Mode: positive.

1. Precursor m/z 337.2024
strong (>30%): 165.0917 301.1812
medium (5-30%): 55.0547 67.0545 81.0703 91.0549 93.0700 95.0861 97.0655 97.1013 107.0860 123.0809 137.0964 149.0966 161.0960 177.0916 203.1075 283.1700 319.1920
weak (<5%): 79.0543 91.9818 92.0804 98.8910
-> Ion formula C19H29O5+; adduct and structure open. Confidence 0.99. It comes off at 372 s.
Annotated peaks: 319.1920 C19H27O4+; 301.1812 C19H25O3+; 283.1700 C19H23O2+; 203.1075 C13H15O2+; 177.0916 C11H13O2+; 165.0917 C10H13O2+; 161.0960 C11H13O+; 149.0966 C10H13O+; 137.0964 C9H13O+; 123.0809 C8H11O+; 107.0860 C8H11+; 97.1013 C7H13+; 97.0655 C6H9O+; 95.0861 C7H11+; 93.0700 C7H9+; 91.0549 C7H7+; 81.0703 C6H9+; 79.0543 C6H7+; 67.0545 C5H7+; 55.0547 C4H7+

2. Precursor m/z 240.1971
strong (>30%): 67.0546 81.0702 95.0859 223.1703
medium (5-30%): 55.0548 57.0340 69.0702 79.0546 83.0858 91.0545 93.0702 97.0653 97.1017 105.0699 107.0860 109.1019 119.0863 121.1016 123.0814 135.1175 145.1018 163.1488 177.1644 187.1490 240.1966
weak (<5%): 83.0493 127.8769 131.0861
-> Ion formula C14H26NO2+; adduct and structure open. Confidence 0.99. It comes off at 364 s.
Annotated peaks: 240.1966 C14H26NO2+ (precursor); 223.1703 C14H23O2+; 187.1490 C14H19+; 177.1644 C13H21+; 163.1488 C12H19+; 145.1018 C11H13+; 135.1175 C10H15+; 131.0861 C10H11+; 123.0814 C8H11O+; 121.1016 C9H13+; 119.0863 C9H11+; 109.1019 C8H13+; 107.0860 C8H11+; 105.0699 C8H9+; 97.1017 C7H13+; 97.0653 C6H9O+; 95.0859 C7H11+; 93.0702 C7H9+; 91.0545 C7H7+; 83.0858 C6H11+; 83.0493 C5H7O+; 81.0702 C6H9+; 79.0546 C6H7+; 69.0702 C5H9+; 67.0546 C5H7+; 57.0340 C3H5O+; 55.0548 C4H7+

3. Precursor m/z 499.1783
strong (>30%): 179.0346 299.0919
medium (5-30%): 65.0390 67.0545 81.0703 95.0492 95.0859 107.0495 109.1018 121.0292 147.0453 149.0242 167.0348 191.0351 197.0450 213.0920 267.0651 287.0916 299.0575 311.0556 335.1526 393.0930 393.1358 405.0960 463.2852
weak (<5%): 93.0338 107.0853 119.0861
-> C30H27O7+; most likely C30H26O7 as [M+H]+. No structure assigned. Likely class: Diarylheptanoids. Confidence 0.95. It comes off at 399 s.
Annotated peaks: 393.1358 C23H21O6+; 311.0556 C17H11O6+; 299.0919 C17H15O5+; 299.0575 C16H11O6+; 287.0916 C16H15O5+; 267.0651 C16H11O4+; 213.0920 C14H13O2+; 197.0450 C9H9O5+; 191.0351 C10H7O4+; 179.0346 C9H7O4+; 167.0348 C8H7O4+; 149.0242 C8H5O3+; 147.0453 C9H7O2+; 121.0292 C7H5O2+; 119.0861 C9H11+; 109.1018 C8H13+; 107.0853 C8H11+; 107.0495 C7H7O+; 95.0859 C7H11+; 95.0492 C6H7O+; 93.0338 C6H5O+; 81.0703 C6H9+; 67.0545 C5H7+; 65.0390 C5H5+
Ranked candidates for C30H26O7 [M+H]+: 0.04 COc1c(Cc2ccccc2O)c(O)c2c(c1Cc1ccccc1O)OC(c1ccc(O)cc1)CC2=O (in silico); 0.03 COc1c(Cc2ccccc2O)c(O)c(Cc2ccccc2O)c(O)c1C(=O)C=Cc1cccc(O)c1 (in silico); 0.03 COc1c(Cc2ccccc2O)c(O)c(Cc2ccccc2O)c2c1C(=O)CC(c1ccc(O)cc1)O2 (in silico); 0.90 none of these

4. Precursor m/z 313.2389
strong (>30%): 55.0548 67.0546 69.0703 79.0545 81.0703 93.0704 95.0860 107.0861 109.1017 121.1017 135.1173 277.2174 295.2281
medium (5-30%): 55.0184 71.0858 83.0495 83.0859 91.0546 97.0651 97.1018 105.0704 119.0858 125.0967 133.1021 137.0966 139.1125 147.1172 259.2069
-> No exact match. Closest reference: FA 18:2;O ([M+H]+ 297.2424), shifted by +15.9949 (+O). That gives C18H32O4 ([M+H]+). Probably an extra oxygen (hydroxylated or oxidized form); the site is not known. The formula is firmer than the structure. It comes off at 375 s.
Annotated peaks: 295.2281 C18H31O3+; 277.2174 C18H29O2+; 259.2069 C18H27O+; 147.1172 C11H15+; 139.1125 C9H15O+; 137.0966 C9H13O+; 135.1173 C10H15+; 133.1021 C10H13+; 125.0967 C8H13O+; 121.1017 C9H13+; 119.0858 C9H11+; 109.1017 C8H13+; 107.0861 C8H11+; 105.0704 C8H9+; 97.1018 C7H13+; 97.0651 C6H9O+; 95.0860 C7H11+; 93.0704 C7H9+; 91.0546 C7H7+; 83.0859 C6H11+; 83.0495 C5H7O+; 81.0703 C6H9+; 79.0545 C6H7+; 71.0858 C5H11+; 69.0703 C5H9+; 67.0546 C5H7+; 55.0548 C4H7+; 55.0184 C3H3O+

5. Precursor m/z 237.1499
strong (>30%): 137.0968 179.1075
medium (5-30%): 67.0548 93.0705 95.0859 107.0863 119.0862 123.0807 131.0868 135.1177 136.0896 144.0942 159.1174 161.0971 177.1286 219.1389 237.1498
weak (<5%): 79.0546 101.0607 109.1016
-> Ion formula C14H21O3+; adduct and structure open. Confidence 1.00. It comes off at 349 s.
Annotated peaks: 237.1498 C14H21O3+ (precursor); 219.1389 C14H19O2+; 179.1075 C11H15O2+; 177.1286 C12H17O+; 161.0971 C11H13O+; 159.1174 C12H15+; 137.0968 C9H13O+; 135.1177 C10H15+; 131.0868 C10H11+; 123.0807 C8H11O+; 119.0862 C9H11+; 109.1016 C8H13+; 107.0863 C8H11+; 101.0607 C5H9O2+; 95.0859 C7H11+; 93.0705 C7H9+; 79.0546 C6H7+; 67.0548 C5H7+

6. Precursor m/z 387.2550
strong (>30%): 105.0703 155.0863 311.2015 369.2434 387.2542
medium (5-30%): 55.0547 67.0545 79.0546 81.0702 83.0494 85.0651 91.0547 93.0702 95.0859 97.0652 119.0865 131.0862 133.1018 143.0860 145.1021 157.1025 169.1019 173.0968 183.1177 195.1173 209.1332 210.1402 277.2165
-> Ion formula C24H35O4+; adduct and structure open. Likely class: Steroids and steroid derivatives. Confidence 0.99. It comes off at 376 s.
Annotated peaks: 387.2542 C24H35O4+ (precursor); 369.2434 C24H33O3+; 311.2015 C21H27O2+; 277.2165 C18H29O2+; 210.1402 C16H18+•; 209.1332 C16H17+; 195.1173 C15H15+; 183.1177 C14H15+; 173.0968 C12H13O+; 169.1019 C13H13+; 157.1025 C12H13+; 155.0863 C12H11+; 145.1021 C11H13+; 143.0860 C11H11+; 133.1018 C10H13+; 131.0862 C10H11+; 119.0865 C9H11+; 105.0703 C8H9+; 97.0652 C6H9O+; 95.0859 C7H11+; 93.0702 C7H9+; 91.0547 C7H7+; 85.0651 C5H9O+; 83.0494 C5H7O+; 81.0702 C6H9+; 79.0546 C6H7+; 67.0545 C5H7+; 55.0547 C4H7+
Ranked candidates: 0.08 12alpha-hydroxy-3-oxochola-4,6-dien-24-oate, CC(CCC(=O)O)C1CCC2C3C=CC4=CC(=O)CCC4(C)C3CC(O)C12C as [M+H]+; 0.05 7alpha,12alpha-dihydroxy-3-oxochol-4-en-24-oate, CC(CCC(=O)O)C1CCC2C3C(O)CC4=CC(=O)CCC4(C)C3CC(O)C12C as [M+H-H2O]+; 0.87 none of these

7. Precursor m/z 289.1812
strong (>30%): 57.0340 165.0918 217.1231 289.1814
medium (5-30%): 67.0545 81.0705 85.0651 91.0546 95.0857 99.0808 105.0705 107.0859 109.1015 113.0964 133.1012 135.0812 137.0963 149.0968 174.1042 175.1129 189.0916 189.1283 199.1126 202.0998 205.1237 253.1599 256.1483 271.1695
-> Ion formula C18H25O3+; adduct and structure open. Confidence 0.99. It comes off at 392 s.
Annotated peaks: 289.1814 C18H25O3+ (precursor); 271.1695 C18H23O2+; 253.1599 C18H21O+; 217.1231 C14H17O2+; 205.1237 C13H17O2+; 202.0998 C13H14O2+•; 199.1126 C14H15O+; 189.1283 C13H17O+; 189.0916 C12H13O2+; 175.1129 C12H15O+; 165.0918 C10H13O2+; 149.0968 C10H13O+; 137.0963 C9H13O+; 135.0812 C9H11O+; 133.1012 C10H13+; 113.0964 C7H13O+; 109.1015 C8H13+; 107.0859 C8H11+; 105.0705 C8H9+; 99.0808 C6H11O+; 95.0857 C7H11+; 91.0546 C7H7+; 85.0651 C5H9O+; 81.0705 C6H9+; 67.0545 C5H7+; 57.0340 C3H5O+

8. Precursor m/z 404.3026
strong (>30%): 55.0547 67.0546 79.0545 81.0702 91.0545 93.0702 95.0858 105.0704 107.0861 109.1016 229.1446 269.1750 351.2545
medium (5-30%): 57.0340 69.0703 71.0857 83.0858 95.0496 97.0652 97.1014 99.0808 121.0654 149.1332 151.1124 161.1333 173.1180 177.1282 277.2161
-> C21H42NO6+; most likely C21H38O6 as [M+NH4]+. No structure assigned. Confidence 0.96. It comes off at 394 s.
Annotated peaks: 351.2545 C21H35O4+; 277.2161 C18H29O2+; 229.1446 C12H21O4+; 177.1282 C12H17O+; 173.1180 C9H17O3+; 161.1333 C12H17+; 151.1124 C10H15O+; 149.1332 C11H17+; 121.0654 C8H9O+; 109.1016 C8H13+; 107.0861 C8H11+; 105.0704 C8H9+; 99.0808 C6H11O+; 97.1014 C7H13+; 97.0652 C6H9O+; 95.0858 C7H11+; 95.0496 C6H7O+; 93.0702 C7H9+; 91.0545 C7H7+; 83.0858 C6H11+; 81.0702 C6H9+; 79.0545 C6H7+; 71.0857 C5H11+; 69.0703 C5H9+; 67.0546 C5H7+; 57.0340 C3H5O+; 55.0547 C4H7+

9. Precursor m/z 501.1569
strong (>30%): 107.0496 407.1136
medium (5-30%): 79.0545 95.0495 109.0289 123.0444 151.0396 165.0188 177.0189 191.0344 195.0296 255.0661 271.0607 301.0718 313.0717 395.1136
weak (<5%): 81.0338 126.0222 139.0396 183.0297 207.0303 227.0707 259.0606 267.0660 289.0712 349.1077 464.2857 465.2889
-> C29H25O8+; most likely C29H24O8 as [M+H]+. No structure assigned. Likely class: Diarylheptanoids. Confidence 0.93. It comes off at 373 s.
Annotated peaks: 407.1136 C23H19O7+; 395.1136 C22H19O7+; 313.0717 C17H13O6+; 301.0718 C16H13O6+; 271.0607 C15H11O5+; 259.0606 C14H11O5+; 255.0661 C15H11O4+; 195.0296 C9H7O5+; 191.0344 C10H7O4+; 183.0297 C8H7O5+; 177.0189 C9H5O4+; 165.0188 C8H5O4+; 151.0396 C8H7O3+; 139.0396 C7H7O3+; 123.0444 C7H7O2+; 109.0289 C6H5O2+; 107.0496 C7H7O+; 95.0495 C6H7O+; 79.0545 C6H7+
Ranked candidates for C29H24O8 [M+H]+: 0.13 gericudranin D, O=C1c2c(O)c(Cc3ccc(O)cc3)c(O)c(Cc3ccc(O)cc3)c2OC(c2ccc(O)cc2)C1O; 0.87 none of these

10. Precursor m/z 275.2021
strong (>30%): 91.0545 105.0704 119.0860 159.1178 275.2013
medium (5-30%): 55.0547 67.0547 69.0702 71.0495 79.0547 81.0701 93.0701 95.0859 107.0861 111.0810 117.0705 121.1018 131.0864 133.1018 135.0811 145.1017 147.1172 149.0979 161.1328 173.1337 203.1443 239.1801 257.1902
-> Ion formula C18H27O2+; adduct and structure open. Likely class: Fatty Acyls. Confidence 1.00. It comes off at 387 s.
Annotated peaks: 275.2013 C18H27O2+ (precursor); 257.1902 C18H25O+; 239.1801 C18H23+; 203.1443 C14H19O+; 173.1337 C13H17+; 161.1328 C12H17+; 159.1178 C12H15+; 147.1172 C11H15+; 145.1017 C11H13+; 135.0811 C9H11O+; 133.1018 C10H13+; 131.0864 C10H11+; 121.1018 C9H13+; 119.0860 C9H11+; 117.0705 C9H9+; 111.0810 C7H11O+; 107.0861 C8H11+; 105.0704 C8H9+; 95.0859 C7H11+; 93.0701 C7H9+; 91.0545 C7H7+; 81.0701 C6H9+; 79.0547 C6H7+; 71.0495 C4H7O+; 69.0702 C5H9+; 67.0547 C5H7+; 55.0547 C4H7+

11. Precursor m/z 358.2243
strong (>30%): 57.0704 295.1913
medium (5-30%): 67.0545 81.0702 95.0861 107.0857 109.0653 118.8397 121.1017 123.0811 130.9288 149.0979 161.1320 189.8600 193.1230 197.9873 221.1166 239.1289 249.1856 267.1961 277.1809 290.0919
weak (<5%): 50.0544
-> C18H32NO6+; most likely C18H28O6 as [M+NH4]+. No structure assigned. Confidence 0.91. It comes off at 380 s.
Annotated peaks: 295.1913 C17H27O4+; 277.1809 C17H25O3+; 267.1961 C16H27O3+; 249.1856 C16H25O2+; 239.1289 C13H19O4+; 193.1230 C12H17O2+; 123.0811 C8H11O+; 121.1017 C9H13+; 109.0653 C7H9O+; 107.0857 C8H11+; 95.0861 C7H11+; 81.0702 C6H9+; 67.0545 C5H7+; 57.0704 C4H9+

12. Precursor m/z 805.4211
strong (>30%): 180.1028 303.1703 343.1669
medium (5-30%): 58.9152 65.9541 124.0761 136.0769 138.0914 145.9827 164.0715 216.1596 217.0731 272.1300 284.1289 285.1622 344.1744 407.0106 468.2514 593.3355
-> Unassigned. It comes off at 349 s.

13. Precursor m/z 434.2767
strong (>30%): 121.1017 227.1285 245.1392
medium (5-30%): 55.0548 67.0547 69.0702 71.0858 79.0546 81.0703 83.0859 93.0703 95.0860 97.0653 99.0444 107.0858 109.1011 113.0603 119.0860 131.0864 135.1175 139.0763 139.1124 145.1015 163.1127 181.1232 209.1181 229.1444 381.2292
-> C21H40NO8+; most likely C21H36O8 as [M+NH4]+. No structure assigned. Likely class: Fatty Acyls. Confidence 0.95. It comes off at 354 s.
Annotated peaks: 381.2292 C21H33O6+; 245.1392 C12H21O5+; 229.1444 C12H21O4+; 227.1285 C12H19O4+; 209.1181 C12H17O3+; 181.1232 C11H17O2+; 163.1127 C11H15O+; 145.1015 C11H13+; 139.1124 C9H15O+; 139.0763 C8H11O2+; 135.1175 C10H15+; 131.0864 C10H11+; 121.1017 C9H13+; 119.0860 C9H11+; 113.0603 C6H9O2+; 109.1011 C8H13+; 107.0858 C8H11+; 99.0444 C5H7O2+; 97.0653 C6H9O+; 95.0860 C7H11+; 93.0703 C7H9+; 83.0859 C6H11+; 81.0703 C6H9+; 79.0546 C6H7+; 71.0858 C5H11+; 69.0702 C5H9+; 67.0547 C5H7+; 55.0548 C4H7+

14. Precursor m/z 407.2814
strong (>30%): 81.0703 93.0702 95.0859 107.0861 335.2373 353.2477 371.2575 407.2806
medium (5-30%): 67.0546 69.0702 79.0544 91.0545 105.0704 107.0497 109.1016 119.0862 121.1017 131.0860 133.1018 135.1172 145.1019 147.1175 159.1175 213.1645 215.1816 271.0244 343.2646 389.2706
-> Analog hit: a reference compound | CC1CCC2(CO)C(C(=O)O)=CCCC2C1(C)CCC(CO)CCO | [M+H-H2O]+ | delta +70.0419 | +C4H6O. Ion formula C24H39O5+. The formula is firmer than the structure. It comes off at 370 s.
Annotated peaks: 407.2806 C24H39O5+ (precursor); 353.2477 C24H33O2+; 343.2646 C23H35O2+; 335.2373 C24H31O+; 213.1645 C16H21+; 159.1175 C12H15+; 147.1175 C11H15+; 145.1019 C11H13+; 135.1172 C10H15+; 133.1018 C10H13+; 131.0860 C10H11+; 121.1017 C9H13+; 119.0862 C9H11+; 109.1016 C8H13+; 107.0861 C8H11+; 105.0704 C8H9+; 95.0859 C7H11+; 93.0702 C7H9+; 91.0545 C7H7+; 81.0703 C6H9+; 79.0544 C6H7+; 69.0702 C5H9+; 67.0546 C5H7+

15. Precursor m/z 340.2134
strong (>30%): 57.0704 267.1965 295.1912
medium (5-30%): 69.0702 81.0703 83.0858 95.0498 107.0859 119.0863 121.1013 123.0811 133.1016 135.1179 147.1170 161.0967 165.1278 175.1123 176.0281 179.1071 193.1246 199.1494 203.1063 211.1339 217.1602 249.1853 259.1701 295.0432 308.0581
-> Ion formula C18H30NO5+; adduct and structure open. Confidence 0.98. It comes off at 392 s.
Annotated peaks: 295.1912 C17H27O4+; 267.1965 C16H27O3+; 259.1701 C17H23O2+; 249.1853 C16H25O2+; 217.1602 C15H21O+; 211.1339 C12H19O3+; 199.1494 C15H19+; 179.1071 C11H15O2+; 175.1123 C12H15O+; 165.1278 C11H17O+; 161.0967 C11H13O+; 147.1170 C11H15+; 135.1179 C10H15+; 133.1016 C10H13+; 123.0811 C8H11O+; 121.1013 C9H13+; 119.0863 C9H11+; 107.0859 C8H11+; 95.0498 C6H7O+; 83.0858 C6H11+; 81.0703 C6H9+; 69.0702 C5H9+; 57.0704 C4H9+

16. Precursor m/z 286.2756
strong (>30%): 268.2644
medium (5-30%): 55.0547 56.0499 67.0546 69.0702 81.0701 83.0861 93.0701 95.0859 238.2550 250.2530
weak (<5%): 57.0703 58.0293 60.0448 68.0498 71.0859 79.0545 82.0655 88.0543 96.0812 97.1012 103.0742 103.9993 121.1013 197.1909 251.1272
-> C17H36NO2+; most likely C17H35NO2 as [M+H]+. No structure assigned. Likely class: Organooxygen compounds. Confidence 0.96. It comes off at 390 s.
Annotated peaks: 268.2644 C17H34NO+; 250.2530 C17H32N+; 238.2550 C16H32N+; 95.0859 C7H11+; 93.0701 C7H9+; 83.0861 C6H11+; 81.0701 C6H9+; 79.0545 C6H7+; 69.0702 C5H9+; 67.0546 C5H7+; 57.0703 C4H9+; 56.0499 C3H6N+; 55.0547 C4H7+

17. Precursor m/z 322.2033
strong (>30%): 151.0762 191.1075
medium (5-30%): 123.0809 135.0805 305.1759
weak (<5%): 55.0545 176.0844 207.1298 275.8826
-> Ion formula C18H28NO4+; adduct and structure open. Confidence 1.00. It comes off at 385 s.
Annotated peaks: 305.1759 C18H25O4+; 191.1075 C12H15O2+; 151.0762 C9H11O2+; 135.0805 C9H11O+; 123.0809 C8H11O+

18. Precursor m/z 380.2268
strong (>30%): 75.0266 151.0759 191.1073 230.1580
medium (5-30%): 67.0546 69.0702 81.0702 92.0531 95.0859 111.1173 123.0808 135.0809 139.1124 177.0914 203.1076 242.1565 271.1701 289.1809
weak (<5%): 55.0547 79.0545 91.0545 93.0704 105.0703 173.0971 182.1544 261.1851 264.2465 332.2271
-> C21H34NO3S+; most likely C21H33NO3S as [M+H]+. No structure assigned. Likely class: Benzopyrans. Confidence 0.97. It comes off at 391 s.
Annotated peaks: 289.1809 C18H25O3+; 271.1701 C18H23O2+; 261.1851 C17H25O2+; 230.1580 C12H24NOS+; 203.1076 C13H15O2+; 191.1073 C12H15O2+; 177.0914 C11H13O2+; 151.0759 C9H11O2+; 139.1124 C9H15O+; 135.0809 C9H11O+; 123.0808 C8H11O+; 111.1173 C8H15+; 95.0859 C7H11+; 93.0704 C7H9+; 92.0531 C3H10NS+; 81.0702 C6H9+; 75.0266 C3H7S+; 69.0702 C5H9+; 67.0546 C5H7+; 55.0547 C4H7+
Ranked candidates for C21H33NO3S [M+H]+: 0.21 CSCCNC(=O)C(C)CCCC1(C)CCc2cc(O)c(C)c(C)c2O1 (in silico); 0.79 none of these

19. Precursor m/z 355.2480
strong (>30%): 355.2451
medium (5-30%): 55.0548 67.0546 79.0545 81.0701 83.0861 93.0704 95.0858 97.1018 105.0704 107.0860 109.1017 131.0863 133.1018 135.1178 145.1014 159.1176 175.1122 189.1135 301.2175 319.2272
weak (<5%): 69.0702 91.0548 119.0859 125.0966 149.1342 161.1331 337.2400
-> C18H36NaO5+; most likely C18H36O5 as [M+Na]+. No structure assigned. Likely class: Fatty Acyls. Another ion of the same compound would help confirm this. Confidence 0.92. It comes off at 351 s.
Annotated peaks: 355.2451 C18H36NaO5+ (precursor); 189.1135 C9H17O4+; 175.1122 C12H15O+; 161.1331 C12H17+; 159.1176 C12H15+; 145.1014 C11H13+; 135.1178 C10H15+; 133.1018 C10H13+; 131.0863 C10H11+; 125.0966 C8H13O+; 119.0859 C9H11+; 109.1017 C8H13+; 107.0860 C8H11+; 105.0704 C8H9+; 97.1018 C7H13+; 95.0858 C7H11+; 93.0704 C7H9+; 91.0548 C7H7+; 83.0861 C6H11+; 81.0701 C6H9+; 79.0545 C6H7+; 69.0702 C5H9+; 67.0546 C5H7+; 55.0548 C4H7+

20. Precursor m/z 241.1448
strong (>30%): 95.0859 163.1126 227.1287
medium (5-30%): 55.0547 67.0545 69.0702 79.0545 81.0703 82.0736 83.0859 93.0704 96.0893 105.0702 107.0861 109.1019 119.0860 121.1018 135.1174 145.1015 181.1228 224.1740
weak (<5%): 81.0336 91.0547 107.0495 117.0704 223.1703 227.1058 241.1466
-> C13H21O4+; most likely C13H20O4 as [M+H]+. No structure assigned. Confidence 0.95. It comes off at 365 s.
Annotated peaks: 241.1466 C13H21O4+ (precursor); 227.1287 C12H19O4+; 181.1228 C11H17O2+; 163.1126 C11H15O+; 145.1015 C11H13+; 135.1174 C10H15+; 121.1018 C9H13+; 119.0860 C9H11+; 117.0704 C9H9+; 109.1019 C8H13+; 107.0861 C8H11+; 107.0495 C7H7O+; 105.0702 C8H9+; 95.0859 C7H11+; 93.0704 C7H9+; 91.0547 C7H7+; 83.0859 C6H11+; 81.0703 C6H9+; 81.0336 C5H5O+; 79.0545 C6H7+; 69.0702 C5H9+; 67.0545 C5H7+; 55.0547 C4H7+

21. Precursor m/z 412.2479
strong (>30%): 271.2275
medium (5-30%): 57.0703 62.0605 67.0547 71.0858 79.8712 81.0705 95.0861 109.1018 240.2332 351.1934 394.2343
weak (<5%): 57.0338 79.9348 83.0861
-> [M+H]+ of LPE 13:0, C18H38NO7P (rule-based lipid annotation). It comes off at 397 s.
Annotated peaks: 351.1934 C16H32O6P+; 271.2275 C16H31O3+; 240.2332 C15H30NO+; 109.1018 C8H13+; 95.0861 C7H11+; 83.0861 C6H11+; 81.0705 C6H9+; 71.0858 C5H11+; 67.0547 C5H7+; 62.0605 C2H8NO+; 57.0703 C4H9+; 57.0338 C3H5O+

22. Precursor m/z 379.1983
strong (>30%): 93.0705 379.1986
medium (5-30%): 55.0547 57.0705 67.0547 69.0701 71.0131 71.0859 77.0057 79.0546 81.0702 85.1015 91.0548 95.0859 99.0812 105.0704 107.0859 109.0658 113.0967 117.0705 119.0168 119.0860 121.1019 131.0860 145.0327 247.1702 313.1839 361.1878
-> Formula only (level 4): ion C17H31O9+; adduct uncertain. It comes off at 388 s.
Annotated peaks: 379.1986 C17H31O9+ (precursor); 361.1878 C17H29O8+; 247.1702 C16H23O2+; 131.0860 C10H11+; 121.1019 C9H13+; 119.0860 C9H11+; 117.0705 C9H9+; 113.0967 C7H13O+; 109.0658 C7H9O+; 107.0859 C8H11+; 105.0704 C8H9+; 99.0812 C6H11O+; 95.0859 C7H11+; 93.0705 C7H9+; 91.0548 C7H7+; 85.1015 C6H13+; 81.0702 C6H9+; 79.0546 C6H7+; 71.0859 C5H11+; 71.0131 C3H3O2+; 69.0701 C5H9+; 67.0547 C5H7+; 57.0705 C4H9+; 55.0547 C4H7+

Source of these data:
Species: Mus musculus
Mass spectrometer: Q Exactive
Project: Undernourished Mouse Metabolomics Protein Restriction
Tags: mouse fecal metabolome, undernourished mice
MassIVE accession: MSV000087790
